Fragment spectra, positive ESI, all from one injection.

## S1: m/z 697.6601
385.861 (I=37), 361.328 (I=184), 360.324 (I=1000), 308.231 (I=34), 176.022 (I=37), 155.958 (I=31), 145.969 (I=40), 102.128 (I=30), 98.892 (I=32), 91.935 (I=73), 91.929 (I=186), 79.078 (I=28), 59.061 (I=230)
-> Ion formula C44H86N2NaO2+; adduct and structure open. Another ion of the same compound would help confirm this. Retention 8.2 min.
Peak formulas, by exact mass: 59.061 C2H7N2+; 360.324 C22H43NNaO+

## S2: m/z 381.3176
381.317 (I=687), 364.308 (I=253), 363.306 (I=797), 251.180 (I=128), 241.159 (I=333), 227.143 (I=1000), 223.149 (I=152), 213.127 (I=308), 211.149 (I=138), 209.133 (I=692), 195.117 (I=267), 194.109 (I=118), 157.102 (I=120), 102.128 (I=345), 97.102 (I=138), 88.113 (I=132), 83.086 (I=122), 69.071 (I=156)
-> Ion formula C27H41O+; adduct and structure open. Retention 7.4 min.
Peak formulas, by exact mass: 69.071 C5H9+; 83.086 C6H11+; 97.102 C7H13+; 157.102 C12H13+; 195.117 C15H15+ loss of C12H26O; 209.133 C16H17+ loss of C11H24O; 211.149 C16H19+ loss of C11H22O; 213.127 C15H17O+ loss of C12H24; 223.149 C17H19+ loss of C10H22O; 227.143 C16H19O+ loss of C11H22; 241.159 C17H21O+ loss of C10H20; 251.180 C19H23+ loss of C8H18O; 363.306 C27H39+ loss of H2O; 381.317 precursor

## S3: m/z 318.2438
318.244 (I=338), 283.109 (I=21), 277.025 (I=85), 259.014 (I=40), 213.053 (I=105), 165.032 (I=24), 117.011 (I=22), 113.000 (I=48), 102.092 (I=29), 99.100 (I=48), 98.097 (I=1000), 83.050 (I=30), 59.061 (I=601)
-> C20H32NO2+; most likely C20H31NO2 as [M+H]+. No structure assigned. Retention 1.6 min.
Peak formulas, by exact mass: 98.097 C6H12N+; 318.244 precursor
Possible structures for C20H31NO2 [M+H]+ (probability): C=C1CCCC2(C)CC3OC(=O)C(CN4CCCCC4)C3CC12 (0.30); CC1=CCCC2C(C=C(C)CC1)OC(=O)C2CN1CCCCC1 (0.06); something else (0.64)

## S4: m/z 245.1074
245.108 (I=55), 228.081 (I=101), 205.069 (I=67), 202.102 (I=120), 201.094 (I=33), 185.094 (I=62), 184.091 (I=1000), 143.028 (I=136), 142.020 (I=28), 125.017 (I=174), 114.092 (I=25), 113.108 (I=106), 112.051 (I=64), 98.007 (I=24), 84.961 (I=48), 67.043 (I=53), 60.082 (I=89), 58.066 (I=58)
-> Best ion formula, uncertain: C9H17N4O2S+. Retention 1.6 min.
Peak formulas, by exact mass: 58.066 C3H8N+ loss of C6H9N3O2S; 60.082 C3H10N+ loss of C6H7N3O2S; 112.051 C4H6N3O+ loss of C5H11NOS; 113.108 C6H13N2+ loss of C3H4N2O2S; 125.017 C5H5N2S+ loss of C4H12N2O2; 143.028 C5H7N2OS+ loss of C4H10N2O; 184.091 C8H14N3S+ loss of CH3NO2; 202.102 C8H16N3OS+ loss of HNCO; 228.081 C9H14N3O2S+ loss of NH3; 245.108 precursor

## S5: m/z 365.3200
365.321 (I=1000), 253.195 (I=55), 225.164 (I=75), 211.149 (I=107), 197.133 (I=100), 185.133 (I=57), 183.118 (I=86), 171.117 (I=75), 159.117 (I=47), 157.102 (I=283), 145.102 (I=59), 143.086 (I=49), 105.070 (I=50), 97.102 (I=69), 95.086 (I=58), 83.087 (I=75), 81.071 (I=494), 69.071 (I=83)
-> Ion formula C27H41+; adduct and structure open. Likely class: Steroids and steroid derivatives. Retention 13.0 min.
Peak formulas, by exact mass: 69.071 C5H9+; 81.071 C6H9+; 83.087 C6H11+; 95.086 C7H11+; 97.102 C7H13+; 105.070 C8H9+; 143.086 C11H11+; 145.102 C11H13+; 157.102 C12H13+; 159.117 C12H15+; 171.117 C13H15+ loss of C14H26; 183.118 C14H15+ loss of C13H26; 185.133 C14H17+ loss of C13H24; 197.133 C15H17+ loss of C12H24; 211.149 C16H19+ loss of C11H22; 225.164 C17H21+ loss of C10H20; 253.195 C19H25+ loss of C8H16; 365.321 precursor

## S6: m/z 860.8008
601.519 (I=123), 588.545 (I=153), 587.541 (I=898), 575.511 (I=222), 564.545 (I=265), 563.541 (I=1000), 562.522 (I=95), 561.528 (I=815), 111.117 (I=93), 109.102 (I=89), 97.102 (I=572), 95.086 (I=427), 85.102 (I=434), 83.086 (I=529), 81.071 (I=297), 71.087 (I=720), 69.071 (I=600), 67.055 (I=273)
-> C55H106NO5+; most likely C55H102O5 as [M+NH4]+. No structure assigned. Likely class: Glycerolipids. Retention 17.0 min.
Peak formulas, by exact mass: 67.055 C5H7+; 69.071 C5H9+; 71.087 C5H11+; 81.071 C6H9+; 83.086 C6H11+; 85.102 C6H13+; 95.086 C7H11+; 97.102 C7H13+; 109.102 C8H13+; 111.117 C8H15+; 561.528 C37H69O3+; 562.522 C36H68NO3+; 563.541 C37H71O3+; 575.511 C37H67O4+; 587.541 C39H71O3+

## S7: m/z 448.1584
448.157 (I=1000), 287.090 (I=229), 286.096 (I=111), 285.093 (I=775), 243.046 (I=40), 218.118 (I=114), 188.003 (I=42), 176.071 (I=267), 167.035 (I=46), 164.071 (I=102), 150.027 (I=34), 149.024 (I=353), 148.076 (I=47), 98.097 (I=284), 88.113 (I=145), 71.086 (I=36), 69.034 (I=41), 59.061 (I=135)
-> C23H27Cl2N3O2, [M+H]+: Aripiprazole or an isomer (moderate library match). c1cc(OCCCCN2CCN(c3cccc(Cl)c3Cl)CC2)cc2c1CCC(=O)N2. Belongs to Diazinanes. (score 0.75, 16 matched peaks). Retention 2.0 min.
Peak formulas, by exact mass: 98.097 C6H12N+; 148.076 C9H10NO+; 164.071 C9H10NO2+; 176.071 C10H10NO2+; 218.118 C13H16NO2+; 285.093 C14H19Cl2N2+ loss of C9H9NO2; 448.157 precursor

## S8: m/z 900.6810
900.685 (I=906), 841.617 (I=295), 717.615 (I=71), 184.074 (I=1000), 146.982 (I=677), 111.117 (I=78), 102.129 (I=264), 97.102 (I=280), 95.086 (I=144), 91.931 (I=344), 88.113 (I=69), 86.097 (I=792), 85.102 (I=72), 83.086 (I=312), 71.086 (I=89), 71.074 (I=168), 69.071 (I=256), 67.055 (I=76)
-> Ion formula C52H96NNaO7P+; adduct and structure open. Likely class: Glycerophospholipids. Another ion of the same compound would help confirm this. Retention 14.4 min.
Peak formulas, by exact mass: 67.055 C5H7+; 69.071 C5H9+; 71.086 C5H11+; 83.086 C6H11+; 85.102 C6H13+; 86.097 C5H12N+; 88.113 C5H14N+; 95.086 C7H11+; 97.102 C7H13+; 102.129 C6H16N+; 111.117 C8H15+; 146.982 C2H5NaO4P+; 841.617 C49H87NaO7P+ loss of C3H9N; 900.685 precursor

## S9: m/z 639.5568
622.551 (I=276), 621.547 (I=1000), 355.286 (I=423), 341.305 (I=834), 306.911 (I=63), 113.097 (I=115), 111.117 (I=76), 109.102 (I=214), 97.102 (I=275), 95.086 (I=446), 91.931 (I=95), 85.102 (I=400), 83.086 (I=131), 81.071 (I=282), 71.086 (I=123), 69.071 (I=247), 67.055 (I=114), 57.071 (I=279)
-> Ion formula C39H75O6+; adduct and structure open. Likely class: Glycerolipids. Retention 12.9 min.
Peak formulas, by exact mass: 57.071 C4H9+; 67.055 C5H7+; 69.071 C5H9+; 71.086 C5H11+; 81.071 C6H9+; 83.086 C6H11+; 85.102 C6H13+; 95.086 C7H11+; 97.102 C7H13+; 109.102 C8H13+; 111.117 C8H15+; 113.097 C7H13O+; 341.305 C21H41O3+; 355.286 C21H39O4+; 621.547 C39H73O5+ loss of H2O

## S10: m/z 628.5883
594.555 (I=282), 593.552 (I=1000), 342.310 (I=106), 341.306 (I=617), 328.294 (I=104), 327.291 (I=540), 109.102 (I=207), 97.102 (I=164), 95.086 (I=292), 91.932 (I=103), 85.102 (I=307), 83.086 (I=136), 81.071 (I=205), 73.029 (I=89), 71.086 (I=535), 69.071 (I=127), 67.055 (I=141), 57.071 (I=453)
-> Ion formula C38H78NO5+; adduct and structure open. Likely class: Glycerolipids. Retention 14.7 min.
Peak formulas, by exact mass: 57.071 C4H9+; 67.055 C5H7+; 69.071 C5H9+; 71.086 C5H11+; 73.029 C3H5O2+; 81.071 C6H9+; 83.086 C6H11+; 85.102 C6H13+; 95.086 C7H11+; 97.102 C7H13+; 109.102 C8H13+; 327.291 C20H39O3+; 341.306 C21H41O3+; 593.552 C38H73O4+ loss of H2O + NH3

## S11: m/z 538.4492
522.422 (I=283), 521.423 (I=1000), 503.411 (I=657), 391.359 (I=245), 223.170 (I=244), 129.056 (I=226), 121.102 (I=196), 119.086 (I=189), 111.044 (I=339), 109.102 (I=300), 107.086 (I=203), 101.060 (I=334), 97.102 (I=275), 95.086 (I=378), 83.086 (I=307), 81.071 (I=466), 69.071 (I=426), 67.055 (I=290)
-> Best ion formula, uncertain: C32H60NO5+. Retention 6.7 min.
Peak formulas, by exact mass: 67.055 C5H7+; 69.071 C5H9+; 81.071 C6H9+; 83.086 C6H11+; 95.086 C7H11+; 97.102 C7H13+; 101.060 C5H9O2+; 107.086 C8H11+; 109.102 C8H13+; 111.044 C6H7O2+; 119.086 C9H11+; 121.102 C9H13+; 129.056 C6H9O3+; 223.170 C14H23O2+; 391.359 C26H47O2+ loss of C6H13NO3; 503.411 C32H55O4+ loss of H2O + NH3; 521.423 C32H57O5+ loss of NH3; 522.422 C31H56NO5+ loss of CH4

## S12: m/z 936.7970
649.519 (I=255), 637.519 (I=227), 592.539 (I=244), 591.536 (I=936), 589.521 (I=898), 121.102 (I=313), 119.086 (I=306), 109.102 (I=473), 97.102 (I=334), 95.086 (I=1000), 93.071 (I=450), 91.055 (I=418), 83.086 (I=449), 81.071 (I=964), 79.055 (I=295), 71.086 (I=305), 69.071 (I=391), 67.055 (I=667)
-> C60H106NO6+; most likely C60H102O6 as [M+NH4]+. No structure assigned. Likely class: Glycerolipids. Retention 16.4 min.
Peak formulas, by exact mass: 67.055 C5H7+; 69.071 C5H9+; 71.086 C5H11+; 79.055 C6H7+; 81.071 C6H9+; 83.086 C6H11+; 91.055 C7H7+; 93.071 C7H9+; 95.086 C7H11+; 97.102 C7H13+; 109.102 C8H13+; 119.086 C9H11+; 121.102 C9H13+; 589.521 C38H69O4+; 591.536 C38H71O4+; 637.519 C42H69O4+; 649.519 C43H69O4+

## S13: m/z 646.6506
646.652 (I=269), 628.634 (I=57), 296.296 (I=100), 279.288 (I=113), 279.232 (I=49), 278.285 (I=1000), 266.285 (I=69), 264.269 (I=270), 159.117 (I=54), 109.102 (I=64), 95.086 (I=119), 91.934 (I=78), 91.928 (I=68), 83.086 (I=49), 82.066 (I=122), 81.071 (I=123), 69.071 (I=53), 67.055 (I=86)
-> C43H84NO2+; most likely C43H85NO3 as [M+H-H2O]+. No structure assigned. Likely class: Sphingolipids. Retention 15.2 min.
Peak formulas, by exact mass: 67.055 C5H7+; 69.071 C5H9+; 81.071 C6H9+; 82.066 C5H8N+; 83.086 C6H11+; 95.086 C7H11+; 109.102 C8H13+; 159.117 C12H15+; 264.269 C18H34N+; 266.285 C18H36N+; 278.285 C19H36N+; 279.232 C18H31O2+; 296.296 C19H38NO+; 646.652 precursor

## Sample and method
Organism or sample type: Homo sapiens
Instrument: Q-Exactive
Preparation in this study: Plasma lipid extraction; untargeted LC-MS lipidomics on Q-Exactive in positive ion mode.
Method: positive mode LC-MS, Q-Exactive
Material: plasma
Clinical group: normal control
Dataset: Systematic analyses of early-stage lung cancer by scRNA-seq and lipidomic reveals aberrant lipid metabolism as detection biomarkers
